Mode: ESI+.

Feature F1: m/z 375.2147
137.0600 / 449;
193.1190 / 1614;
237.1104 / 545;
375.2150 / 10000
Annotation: Composition C20H32NaO5+; not identified further. Confidence 0.95. tR 250 s.
Fragment ions: 137.0600 C8H9O2+ | 193.1190 C10H18NaO2+ | 375.2150 C20H32NaO5+ (precursor)

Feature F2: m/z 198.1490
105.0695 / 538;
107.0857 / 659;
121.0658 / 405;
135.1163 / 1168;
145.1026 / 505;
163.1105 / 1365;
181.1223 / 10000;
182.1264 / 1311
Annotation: Composition C11H20NO2+; not identified further. Confidence 1.00. tR 196 s.
Fragment ions: 105.0695 C8H9+ | 107.0857 C8H11+ | 121.0658 C8H9O+ | 135.1163 C10H15+ | 163.1105 C11H15O+ | 181.1223 C11H17O2+

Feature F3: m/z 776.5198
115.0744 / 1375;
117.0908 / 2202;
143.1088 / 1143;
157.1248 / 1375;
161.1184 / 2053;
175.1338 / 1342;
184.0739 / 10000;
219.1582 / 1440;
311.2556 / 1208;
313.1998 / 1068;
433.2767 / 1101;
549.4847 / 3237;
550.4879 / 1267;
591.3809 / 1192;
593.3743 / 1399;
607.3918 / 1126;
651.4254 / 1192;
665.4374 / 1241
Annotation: phosphatidylcholine; PC 36:7; C44H74NO8P; [M+H]+. Sum composition; the individual chains are not resolved. tR 633 s.
Fragment ions: 115.0744 C6H11O2+ | 117.0908 C6H13O2+ | 175.1338 C9H19O3+ | 184.0739 C5H15NO4P+ | 219.1582 C11H23O4+ | 313.1998 C17H29O5+ | 549.4847 C35H65O4+ | 591.3809 C34H56O6P+ | 651.4254 C36H62NO7P+•

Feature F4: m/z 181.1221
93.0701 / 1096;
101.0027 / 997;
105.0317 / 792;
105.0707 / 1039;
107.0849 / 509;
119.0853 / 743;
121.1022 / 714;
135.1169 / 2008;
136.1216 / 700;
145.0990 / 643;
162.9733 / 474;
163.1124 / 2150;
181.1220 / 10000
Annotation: Ion C11H17O2+, likely [M+H]+ of C11H16O2; structure open. Confidence 0.94. tR 226 s.
Ranked candidates for C11H16O2 [M+H]+: Dihydroactinidiolide, CC1(C)CCCC2(C)OC(=O)C=C12 (18%) | 3,4-dimethyl-1-oxaspiro[4.5]dec-3-en-2-one, CC1=C(C)C2(CCCCC2)OC1=O (5%) | CC1=C(C)C2(C)CC(=O)OC2(C)C1 (4%) | 5,6,7a-trimethyl-3,3a,4,7-tetrahydro-1-benzofuran-2-one, CC1=C(C)CC2(C)OC(=O)CC2C1 (3%) | other (70%)
Fragment ions: 93.0701 C7H9+ | 105.0707 C8H9+ | 107.0849 C8H11+ | 119.0853 C9H11+ | 135.1169 C10H15+ | 163.1124 C11H15O+ | 181.1220 C11H17O2+ (precursor)

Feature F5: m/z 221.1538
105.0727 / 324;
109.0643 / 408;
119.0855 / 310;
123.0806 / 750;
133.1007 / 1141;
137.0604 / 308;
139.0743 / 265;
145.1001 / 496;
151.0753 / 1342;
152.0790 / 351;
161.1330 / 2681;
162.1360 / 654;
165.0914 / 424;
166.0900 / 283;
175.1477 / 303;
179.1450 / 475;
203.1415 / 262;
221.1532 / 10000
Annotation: Composition C14H21O2+; not identified further. Confidence 1.00. tR 232 s.
Fragment ions: 109.0643 C7H9O+ | 119.0855 C9H11+ | 123.0806 C8H11O+ | 133.1007 C10H13+ | 137.0604 C8H9O2+ | 139.0743 C8H11O2+ | 145.1001 C11H13+ | 151.0753 C9H11O2+ | 161.1330 C12H17+ | 165.0914 C10H13O2+ | 175.1477 C13H19+ | 221.1532 C14H21O2+ (precursor)

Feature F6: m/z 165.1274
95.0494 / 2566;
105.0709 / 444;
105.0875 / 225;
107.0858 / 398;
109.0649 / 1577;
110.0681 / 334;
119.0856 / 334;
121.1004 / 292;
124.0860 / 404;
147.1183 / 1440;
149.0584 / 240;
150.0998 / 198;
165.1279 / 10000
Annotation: Composition C11H17O+; not identified further. Confidence 1.00. tR 184 s.
Fragment ions: 95.0494 C6H7O+ | 105.0709 C8H9+ | 107.0858 C8H11+ | 109.0649 C7H9O+ | 119.0856 C9H11+ | 121.1004 C9H13+ | 165.1279 C11H17O+ (precursor)

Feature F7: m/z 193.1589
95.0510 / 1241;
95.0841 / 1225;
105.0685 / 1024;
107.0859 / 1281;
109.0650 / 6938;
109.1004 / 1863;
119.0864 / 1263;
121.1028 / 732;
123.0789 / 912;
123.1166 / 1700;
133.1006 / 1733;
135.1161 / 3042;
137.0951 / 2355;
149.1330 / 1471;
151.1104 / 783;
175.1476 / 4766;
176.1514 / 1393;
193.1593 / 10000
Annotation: Composition C13H21O+; not identified further. Confidence 1.00. tR 297 s.
Ranked candidates for C13H20O [M+H]+: Ionone, CC(=O)C=CC1C(C)=CCCC1(C)C (39%) | pseudoionone, CC(=O)C=CC=C(C)CCC=C(C)C (10%) | 7-methyl-4-propan-2-yl-1,3,3a,4,5,7a-hexahydroinden-2-one, CC1=CCC(C(C)C)C2CC(=O)CC12 (4%) | other (47%)
Fragment ions: 107.0859 C8H11+ | 109.0650 C7H9O+ | 109.1004 C8H13+ | 119.0864 C9H11+ | 123.1166 C9H15+ | 133.1006 C10H13+ | 135.1161 C10H15+ | 137.0951 C9H13O+ | 149.1330 C11H17+ | 175.1476 C13H19+ | 193.1593 C13H21O+ (precursor)

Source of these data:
Organism: Cyanobacteria
MS platform: maXis
Study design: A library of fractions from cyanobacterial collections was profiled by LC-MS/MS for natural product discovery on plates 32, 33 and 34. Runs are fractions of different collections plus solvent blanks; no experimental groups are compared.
Study: Cyanobacteria Plate 32 33 34
